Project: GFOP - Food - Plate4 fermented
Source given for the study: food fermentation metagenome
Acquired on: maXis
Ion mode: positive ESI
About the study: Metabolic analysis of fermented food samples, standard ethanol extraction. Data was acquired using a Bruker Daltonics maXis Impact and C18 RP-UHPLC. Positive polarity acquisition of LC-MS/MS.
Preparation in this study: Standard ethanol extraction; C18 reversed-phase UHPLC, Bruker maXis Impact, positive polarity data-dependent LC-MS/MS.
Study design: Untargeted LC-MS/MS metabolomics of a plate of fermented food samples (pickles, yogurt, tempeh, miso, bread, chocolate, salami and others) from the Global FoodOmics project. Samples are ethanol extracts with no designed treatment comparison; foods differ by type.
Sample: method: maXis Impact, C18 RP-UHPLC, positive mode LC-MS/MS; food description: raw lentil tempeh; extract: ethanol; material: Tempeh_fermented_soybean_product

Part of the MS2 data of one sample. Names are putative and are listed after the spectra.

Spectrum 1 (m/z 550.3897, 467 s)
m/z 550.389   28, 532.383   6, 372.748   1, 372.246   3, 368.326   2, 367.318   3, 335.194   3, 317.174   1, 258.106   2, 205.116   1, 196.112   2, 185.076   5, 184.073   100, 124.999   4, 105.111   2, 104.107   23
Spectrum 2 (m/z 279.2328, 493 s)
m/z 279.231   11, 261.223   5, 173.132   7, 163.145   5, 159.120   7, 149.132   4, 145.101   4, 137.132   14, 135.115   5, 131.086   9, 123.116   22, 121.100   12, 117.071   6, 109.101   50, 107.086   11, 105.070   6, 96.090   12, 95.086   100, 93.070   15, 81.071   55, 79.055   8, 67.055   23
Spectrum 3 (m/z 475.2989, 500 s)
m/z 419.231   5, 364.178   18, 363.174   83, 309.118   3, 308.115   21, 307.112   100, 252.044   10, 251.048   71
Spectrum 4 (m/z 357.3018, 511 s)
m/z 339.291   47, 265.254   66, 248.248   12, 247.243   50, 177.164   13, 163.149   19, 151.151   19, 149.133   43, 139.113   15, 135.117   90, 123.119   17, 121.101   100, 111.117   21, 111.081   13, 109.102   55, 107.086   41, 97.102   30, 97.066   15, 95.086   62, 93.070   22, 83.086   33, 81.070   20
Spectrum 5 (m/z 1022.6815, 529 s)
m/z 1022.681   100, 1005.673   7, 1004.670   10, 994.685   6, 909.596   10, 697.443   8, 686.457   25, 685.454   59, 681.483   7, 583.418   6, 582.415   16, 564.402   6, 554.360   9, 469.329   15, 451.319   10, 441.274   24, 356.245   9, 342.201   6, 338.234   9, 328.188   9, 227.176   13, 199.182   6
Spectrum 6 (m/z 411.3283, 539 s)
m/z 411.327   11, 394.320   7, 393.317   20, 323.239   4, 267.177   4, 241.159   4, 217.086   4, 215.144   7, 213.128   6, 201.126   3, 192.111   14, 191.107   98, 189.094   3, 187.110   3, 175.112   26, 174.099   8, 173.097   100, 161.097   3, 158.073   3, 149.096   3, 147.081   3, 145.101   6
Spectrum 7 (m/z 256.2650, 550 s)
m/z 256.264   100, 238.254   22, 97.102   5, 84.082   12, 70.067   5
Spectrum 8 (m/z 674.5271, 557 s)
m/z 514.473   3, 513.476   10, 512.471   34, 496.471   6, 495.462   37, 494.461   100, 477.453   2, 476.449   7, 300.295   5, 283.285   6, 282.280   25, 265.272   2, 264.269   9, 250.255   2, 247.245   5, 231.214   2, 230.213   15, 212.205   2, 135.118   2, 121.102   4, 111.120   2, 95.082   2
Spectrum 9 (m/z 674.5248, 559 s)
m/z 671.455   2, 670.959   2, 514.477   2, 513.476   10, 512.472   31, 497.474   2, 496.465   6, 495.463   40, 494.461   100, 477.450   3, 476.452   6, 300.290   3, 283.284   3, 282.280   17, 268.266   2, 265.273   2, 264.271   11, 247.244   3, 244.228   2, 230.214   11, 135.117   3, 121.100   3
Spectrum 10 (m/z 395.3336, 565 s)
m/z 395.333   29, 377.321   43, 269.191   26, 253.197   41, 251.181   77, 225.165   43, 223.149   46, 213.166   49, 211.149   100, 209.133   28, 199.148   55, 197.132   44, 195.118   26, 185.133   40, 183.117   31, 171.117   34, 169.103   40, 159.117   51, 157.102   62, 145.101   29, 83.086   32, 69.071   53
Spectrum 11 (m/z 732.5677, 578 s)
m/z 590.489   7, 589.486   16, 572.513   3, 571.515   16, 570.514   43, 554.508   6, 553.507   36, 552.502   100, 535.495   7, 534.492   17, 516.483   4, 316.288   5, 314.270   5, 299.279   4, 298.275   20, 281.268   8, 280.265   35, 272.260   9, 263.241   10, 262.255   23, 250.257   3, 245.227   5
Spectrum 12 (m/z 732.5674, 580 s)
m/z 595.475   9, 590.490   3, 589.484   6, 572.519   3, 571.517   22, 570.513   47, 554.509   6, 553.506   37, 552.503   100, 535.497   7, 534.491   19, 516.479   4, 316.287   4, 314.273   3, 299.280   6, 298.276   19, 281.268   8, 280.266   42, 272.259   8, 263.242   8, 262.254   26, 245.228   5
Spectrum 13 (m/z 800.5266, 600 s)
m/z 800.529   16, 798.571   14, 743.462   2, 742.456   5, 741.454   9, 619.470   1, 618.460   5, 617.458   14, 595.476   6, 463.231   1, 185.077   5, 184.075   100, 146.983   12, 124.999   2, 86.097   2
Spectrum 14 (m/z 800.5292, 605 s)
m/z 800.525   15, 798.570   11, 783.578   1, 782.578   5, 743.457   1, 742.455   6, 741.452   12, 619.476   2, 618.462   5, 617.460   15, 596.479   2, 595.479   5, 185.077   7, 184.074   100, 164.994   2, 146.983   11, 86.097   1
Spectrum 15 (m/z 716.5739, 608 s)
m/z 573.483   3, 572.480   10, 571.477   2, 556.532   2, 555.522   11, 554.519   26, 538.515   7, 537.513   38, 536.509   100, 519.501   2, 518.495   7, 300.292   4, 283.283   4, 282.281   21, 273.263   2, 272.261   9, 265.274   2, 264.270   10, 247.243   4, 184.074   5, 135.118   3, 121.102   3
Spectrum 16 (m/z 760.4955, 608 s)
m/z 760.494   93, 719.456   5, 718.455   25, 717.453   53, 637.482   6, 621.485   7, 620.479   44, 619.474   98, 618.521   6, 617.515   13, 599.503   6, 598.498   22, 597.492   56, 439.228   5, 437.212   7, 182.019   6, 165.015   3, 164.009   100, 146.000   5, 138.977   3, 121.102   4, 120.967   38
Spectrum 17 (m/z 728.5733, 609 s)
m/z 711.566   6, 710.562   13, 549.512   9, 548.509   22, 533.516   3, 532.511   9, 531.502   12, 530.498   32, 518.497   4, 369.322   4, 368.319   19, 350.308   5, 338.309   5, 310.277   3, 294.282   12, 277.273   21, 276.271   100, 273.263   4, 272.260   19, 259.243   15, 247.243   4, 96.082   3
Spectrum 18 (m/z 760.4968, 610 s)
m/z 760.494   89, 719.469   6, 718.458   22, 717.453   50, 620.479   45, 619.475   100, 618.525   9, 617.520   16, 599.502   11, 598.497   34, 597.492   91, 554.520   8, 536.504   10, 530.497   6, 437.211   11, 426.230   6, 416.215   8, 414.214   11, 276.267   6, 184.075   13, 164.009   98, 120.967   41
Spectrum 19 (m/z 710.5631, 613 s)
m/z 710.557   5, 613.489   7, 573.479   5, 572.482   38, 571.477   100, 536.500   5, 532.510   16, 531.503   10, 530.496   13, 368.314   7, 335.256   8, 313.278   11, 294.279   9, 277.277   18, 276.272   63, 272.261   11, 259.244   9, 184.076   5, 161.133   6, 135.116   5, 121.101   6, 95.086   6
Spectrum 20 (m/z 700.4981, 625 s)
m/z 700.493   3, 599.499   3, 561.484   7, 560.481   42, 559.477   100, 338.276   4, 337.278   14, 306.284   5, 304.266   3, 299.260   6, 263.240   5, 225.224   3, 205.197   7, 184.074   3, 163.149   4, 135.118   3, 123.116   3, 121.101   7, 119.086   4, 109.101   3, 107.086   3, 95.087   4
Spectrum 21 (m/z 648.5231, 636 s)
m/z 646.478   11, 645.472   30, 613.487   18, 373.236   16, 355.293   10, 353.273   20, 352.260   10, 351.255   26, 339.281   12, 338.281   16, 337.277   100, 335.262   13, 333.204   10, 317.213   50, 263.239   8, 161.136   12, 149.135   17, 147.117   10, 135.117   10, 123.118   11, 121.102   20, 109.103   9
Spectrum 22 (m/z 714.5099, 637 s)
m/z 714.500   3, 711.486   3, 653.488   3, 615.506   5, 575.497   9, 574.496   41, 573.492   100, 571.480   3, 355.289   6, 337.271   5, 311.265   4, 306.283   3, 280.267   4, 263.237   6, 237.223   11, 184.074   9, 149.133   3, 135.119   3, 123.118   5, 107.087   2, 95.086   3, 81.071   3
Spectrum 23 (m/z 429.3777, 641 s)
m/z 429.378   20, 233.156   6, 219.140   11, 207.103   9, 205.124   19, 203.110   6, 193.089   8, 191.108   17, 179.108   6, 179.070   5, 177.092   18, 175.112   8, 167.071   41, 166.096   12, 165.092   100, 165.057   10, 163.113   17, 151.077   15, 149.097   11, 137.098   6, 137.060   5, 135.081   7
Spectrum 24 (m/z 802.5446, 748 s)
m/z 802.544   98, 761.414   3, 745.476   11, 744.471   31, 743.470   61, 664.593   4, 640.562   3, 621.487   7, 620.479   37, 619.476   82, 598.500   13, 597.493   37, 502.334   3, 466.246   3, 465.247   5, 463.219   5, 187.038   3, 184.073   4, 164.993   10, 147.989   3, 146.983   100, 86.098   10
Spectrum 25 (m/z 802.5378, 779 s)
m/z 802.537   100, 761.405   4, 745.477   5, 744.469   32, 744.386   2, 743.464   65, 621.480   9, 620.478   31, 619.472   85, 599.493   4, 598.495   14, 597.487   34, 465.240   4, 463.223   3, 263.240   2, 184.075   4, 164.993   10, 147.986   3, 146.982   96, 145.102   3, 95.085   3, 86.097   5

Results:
1 (550.3897): [M+H]+ of LPC 20:1, C28H56NO7P (rule-based lipid annotation).
Annotated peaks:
- 104.107: C5H14NO+
- 184.073: C5H15NO4P+
- 550.389: C28H57NO7P+ precursor
2 (279.2328): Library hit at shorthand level: FA 18:3 | C18H30O2 | [M+H]+. Double-bond position and branching are not determined.
Annotated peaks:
- 67.055: C5H7+
- 79.055: C6H7+
- 81.071: C6H9+
- 93.070: C7H9+
- 95.086: C7H11+
- 105.070: C8H9+
- 107.086: C8H11+
- 109.101: C8H13+
- 117.071: C9H9+
- 121.100: C9H13+
- 123.116: C9H15+
- 131.086: C10H11+
- 135.115: C10H15+
- 137.132: C10H17+
- 145.101: C11H13+
- 149.132: C11H17+
- 261.223: C18H29O+
- 279.231: C18H31O2+ precursor
3 (475.2989): Ion C28H44O4P+, likely [M+H]+ of C28H43O4P; structure open. Likely class: Organic phosphoric acids and derivatives. Confidence 0.90.
Annotated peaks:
- 307.112: C16H20O4P+
- 363.174: C20H28O4P+
- 419.231: C24H36O4P+
Ranked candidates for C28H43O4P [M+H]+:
- 30% bis(2,4-ditert-butylphenyl) hydrogen phosphate, CC(C)(C)c1ccc(OP(=O)(O)Oc2ccc(C(C)(C)C)cc2C(C)(C)C)c(C(C)(C)C)c1
- 7% bis(2,6-ditert-butylphenyl) hydrogen phosphate, CC(C)(C)c1cccc(C(C)(C)C)c1OP(=O)(O)Oc1c(C(C)(C)C)cccc1C(C)(C)C
- 4% CC(C)(C)CC(C)(C)c1ccc(OP(=O)(O)Oc2ccc(C(C)(C)CC(C)(C)C)cc2)cc1
- 3% bis(3,5-ditert-butylphenyl) hydrogen phosphate, CC(C)(C)c1cc(OP(=O)(O)Oc2cc(C(C)(C)C)cc(C(C)(C)C)c2)cc(C(C)(C)C)c1
- 56% none of these
4 (357.3018): Lipid MG 18:1 (C21H40O4, [M+H]+), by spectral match. (monoacylglycerol).
Annotated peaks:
- 81.070: C6H9+
- 83.086: C6H11+
- 93.070: C7H9+
- 95.086: C7H11+
- 97.066: C6H9O+
- 97.102: C7H13+
- 107.086: C8H11+
- 109.102: C8H13+
- 111.081: C7H11O+
- 111.117: C8H15+
- 121.101: C9H13+
- 135.117: C10H15+
- 139.113: C9H15O+
- 149.133: C11H17+
- 163.149: C12H19+
- 177.164: C13H21+
- 247.243: C18H31+
- 265.254: C18H33O+
- 339.291: C21H39O3+
5 (1022.6815): Formula C52H91N7O13, ion [M+H]+. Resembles Surfactin B (CC(C)CCCCCCCCC1CC(=O)NC(CCC(=O)O)C(=O)NC(CC(C)C)C(=O)NC(CC(C)C)C(=O)NC(C(C)C)C(=O)NC(CC(=O)O)C(=O)NC(CC(C)C)C(=O)NC(CC(C)C)C(=O)O1) but not peak for peak; possibly an isomer. Branching and double-bond position are not determined by this spectrum. Belongs to Organic acids and derivatives / Peptidomimetics.
Annotated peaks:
- 227.176: C12H23N2O2+
- 994.685: C51H92N7O12+
- 1022.681: C52H92N7O13+ precursor
6 (411.3283): Ion formula C28H43O2+; adduct and structure open. Likely class: Steroids and steroid derivatives. Confidence 1.00.
Annotated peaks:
- 145.101: C11H13+
- 173.097: C12H13O+
- 175.112: C12H15O+
- 191.107: C12H15O2+
- 213.128: C15H17O+
- 215.144: C15H19O+
- 267.177: C19H23O+
- 323.239: C23H31O+
- 393.317: C28H41O+
- 411.327: C28H43O2+ precursor
7 (256.2650): Ion C16H34NO+, likely [M+H]+ of C16H33NO; structure open. Confidence 0.97.
Annotated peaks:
- 70.067: C4H8N+
- 84.082: C5H10N+
- 97.102: C7H13+
- 238.254: C16H32N+
- 256.264: C16H34NO+ precursor
Ranked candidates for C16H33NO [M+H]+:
- 9% 1-aminohexadec-3-en-2-ol, CCCCCCCCCCCCC=CC(O)CN
- 3% 2-(tetradec-1-enylamino)ethanol, CCCCCCCCCCCCC=CNCCO
- 88% none of these
8 (674.5271): Ion C37H72NO9+, likely [M+H]+ of C37H71NO9; structure open. Likely class: Sphingolipids. Confidence 0.98.
Annotated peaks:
- 121.102: C9H13+
- 230.213: C13H28NO2+
- 264.269: C18H34N+
- 282.280: C18H36NO+
- 476.449: C31H58NO2+
- 494.461: C31H60NO3+
- 496.471: C31H62NO3+
- 512.471: C31H62NO4+
9 (674.5248): Ion C37H72NO9+, likely [M+H]+ of C37H71NO9; structure open. Likely class: Sphingolipids. Confidence 0.98.
Annotated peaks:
- 230.214: C13H28NO2+
- 282.280: C18H36NO+
- 494.461: C31H60NO3+
- 512.472: C31H62NO4+
10 (395.3336): Ion formula C28H43O+; adduct and structure open. Confidence 1.00.
Annotated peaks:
- 69.071: C5H9+
- 83.086: C6H11+
- 145.101: C11H13+
- 157.102: C12H13+
- 159.117: C12H15+
- 169.103: C13H13+
- 171.117: C13H15+
- 183.117: C14H15+
- 185.133: C14H17+
- 195.118: C15H15+
- 197.132: C15H17+
- 199.148: C15H19+
- 209.133: C16H17+
- 211.149: C16H19+
- 213.166: C16H21+
- 223.149: C17H19+
- 225.165: C17H21+
- 251.181: C19H23+
- 253.197: C19H25+
- 269.191: C19H25O+
- 377.321: C28H41+
- 395.333: C28H43O+ precursor
Ranked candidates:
- 31% Cerevisterol, CC(C)C(C)C=CC(C)C1CCC2C3=CC(O)C4(O)CC(O)CCC4(C)C3CCC21C as [M+H-2H2O]+
- 14% ergosta-5,7,22,24(28)-tetraen-3beta-ol, C=C(C=CC(C)C1CCC2C3=CC=C4CC(O)CCC4(C)C3CCC21C)C(C)C as [M+H]+
- 6% 2beta,3beta,12alpha-trihydroxyergosta-7,22-diene, CC(C)C(C)C=CC(C)C1CCC2C3=CCC4CC(O)C(O)CC4(C)C3CC(O)C21C as [M+H-2H2O]+
- 49% none of these
11 (732.5677): Ion C40H78NO10+, likely [M+H]+ of C40H77NO10; structure open. Likely class: Sphingolipids.
Annotated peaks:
- 245.227: C18H29+
- 262.255: C18H32N+
- 272.260: C16H34NO2+
- 280.265: C18H34NO+
- 298.275: C18H36NO2+
- 314.270: C18H36NO3+
- 534.492: C34H64NO3+
- 552.502: C34H66NO4+
- 570.514: C34H68NO5+
- 589.486: C37H65O5+
12 (732.5674): Ion C40H78NO10+, likely [M+H]+ of C40H77NO10; structure open.
Annotated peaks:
- 245.228: C18H29+
- 262.254: C18H32N+
- 272.259: C16H34NO2+
- 280.266: C18H34NO+
- 298.276: C18H36NO2+
- 534.491: C34H64NO3+
- 552.503: C34H66NO4+
- 570.513: C34H68NO5+
- 589.484: C37H65O5+
- 595.475: C32H67O9+
13 (800.5266): Ion formula C44H76NNaO8P+; adduct and structure open. Likely class: Glycerophospholipids. Confidence 0.98.
Annotated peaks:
- 741.454: C41H67NaO8P+
14 (800.5292): Ion formula C44H76NNaO8P+; adduct and structure open. Likely class: Glycerophospholipids.
Annotated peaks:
- 741.452: C41H67NaO8P+
- 800.525: C44H76NNaO8P+ precursor
15 (716.5739): Ion C40H78NO9+, likely [M+H]+ of C40H77NO9; structure open.
Annotated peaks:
- 184.074: C12H10NO+
- 264.270: C18H34N+
- 272.261: C16H34NO2+
- 282.281: C18H36NO+
- 518.495: C34H64NO2+
- 536.509: C34H66NO3+
- 554.519: C34H68NO4+
16 (760.4955): Ion C41H72NNaO8P+, likely [M+Na]+ of C41H72NO8P; structure open. Likely class: Glycerophospholipids.
Annotated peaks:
- 120.967: C2H2O4P+
- 121.102: C9H13+
- 146.000: C4H5NO3P+
- 717.453: C39H67NaO8P+
- 760.494: C41H72NNaO8P+ precursor
17 (728.5733): Lipid HexCer 35:2;O3 (C41H77NO9, [M+H]+); chains and positions are not fixed.
Annotated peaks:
- 259.243: C19H31+
- 272.260: C16H34NO2+
- 276.271: C19H34N+
- 294.282: C19H36NO+
- 338.309: C21H40NO2+
- 350.308: C22H40NO2+
- 368.319: C22H42NO3+
- 518.497: C34H64NO2+
- 530.498: C35H64NO2+
- 532.511: C35H66NO2+
- 548.509: C35H66NO3+
- 710.562: C41H76NO8+
18 (760.4968): Ion formula C41H72NNaO8P+; adduct and structure open. Likely class: Glycerophospholipids.
Annotated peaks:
- 120.967: C2H2O4P+
- 597.492: C39H65O4+
- 717.453: C39H67NaO8P+
- 760.494: C41H72NNaO8P+ precursor
19 (710.5631): Ion formula C41H76NO8+; adduct and structure open. Likely class: Sphingolipids. Confidence 0.91.
Annotated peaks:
- 95.086: C7H11+
- 121.101: C9H13+
- 135.116: C10H15+
- 161.133: C12H17+
- 184.076: C12H10NO+
- 259.244: C19H31+
- 294.279: C19H36NO+
- 335.256: C21H35O3+
- 368.314: C22H42NO3+
- 530.496: C35H64NO2+
- 531.503: C32H67O5+
- 532.510: C35H66NO2+
- 536.500: C34H66NO3+
- 710.557: C41H76NO8+ precursor
20 (700.4981): Ion C38H71NO8P+, likely [M+H]+ of C38H70NO8P; structure open. Likely class: Glycerophospholipids.
Annotated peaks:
- 119.086: C9H11+
- 121.101: C9H13+
- 205.197: C15H25+
- 299.260: C18H35O3+
- 559.477: C36H63O4+
- 700.493: C38H71NO8P+ precursor
21 (648.5231): Ion formula C39H70NO6+; adduct and structure open. This ion alone may not settle the call.
Annotated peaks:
- 121.102: C9H13+
- 123.118: C9H15+
- 135.117: C10H15+
- 147.117: C11H15+
- 263.239: C18H31O+
- 317.213: C20H29O3+
- 333.204: C20H29O4+
- 351.255: C21H35O4+
- 613.487: C39H65O5+
22 (714.5099): Ion formula C39H73NO8P+; adduct and structure open. Likely class: Glycerophospholipids. Confidence 1.00.
Annotated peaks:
- 123.118: C9H15+
- 237.223: C16H29O+
- 263.237: C18H31O+
- 337.271: C21H37O3+
- 573.492: C37H65O4+
- 615.506: C36H72O5P+
- 714.500: C39H73NO8P+ precursor
23 (429.3777): Ion formula C29H49O2+; adduct and structure open.
Annotated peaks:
- 135.081: C9H11O+
- 137.060: C8H9O2+
- 149.097: C10H13O+
- 151.077: C9H11O2+
- 163.113: C11H15O+
- 165.092: C10H13O2+
- 175.112: C12H15O+
- 177.092: C11H13O2+
- 179.108: C11H15O2+
- 191.108: C12H15O2+
- 205.124: C13H17O2+
- 219.140: C14H19O2+
- 233.156: C15H21O2+
Ranked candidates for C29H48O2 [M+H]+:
- 30% C=C(C)CCCC(C)CCCC(C)CCCC1(C)CCc2c(C)c(O)c(C)c(C)c2O1
- 3% C=C(C)C(CCC(C)CCCC(C)C)CCC1(C)CCc2c(C)c(O)c(C)c(C)c2O1
- 67% none of these
24 (802.5446): Lipid PC 36:5 (C44H78NO8P, [M+Na]+); chains and positions are not fixed. Confidence 0.97.
Annotated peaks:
- 743.470: C41H69NaO8P+
- 802.544: C44H78NNaO8P+ precursor
25 (802.5378): Lipid PC 36:5 (C44H78NO8P, [M+Na]+); chains and positions are not fixed.
Annotated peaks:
- 86.097: C5H12N+
- 146.982: C2H5NaO4P+
- 743.464: C41H69NaO8P+
- 745.477: C41H71NaO8P+
- 802.537: C44H78NNaO8P+ precursor
